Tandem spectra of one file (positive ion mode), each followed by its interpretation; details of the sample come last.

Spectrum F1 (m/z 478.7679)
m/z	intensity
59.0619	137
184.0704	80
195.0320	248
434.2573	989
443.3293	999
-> No confident match or formula. Elutes at 1.9 min.

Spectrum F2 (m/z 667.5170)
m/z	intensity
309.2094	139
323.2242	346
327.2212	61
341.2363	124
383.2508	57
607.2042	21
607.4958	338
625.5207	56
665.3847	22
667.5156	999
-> No confident match or formula. Elutes at 3.3 min.

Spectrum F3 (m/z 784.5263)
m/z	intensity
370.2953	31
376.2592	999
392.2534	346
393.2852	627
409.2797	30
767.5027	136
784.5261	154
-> Unknown. Elutes at 0.8 min.

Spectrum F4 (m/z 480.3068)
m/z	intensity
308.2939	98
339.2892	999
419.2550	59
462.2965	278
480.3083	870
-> LPE 18:1, C23H46NO7P, [M+H]+; lysophosphatidylethanolamine by its class-specific fragments. Elutes at 1.9 min.

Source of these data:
Source given for the study: Mus musculus
Sample metadata: genotype: db/m control; health: control; material: Sciatic Nerve; method: positive ion mode
Title: Metabolomics Workbench ST000667 - GNPS - Diabetic Microvascular Plasma/Tissue Comparison
Keywords: Metabolomics Workbench, ST000667, MS analysis
Repository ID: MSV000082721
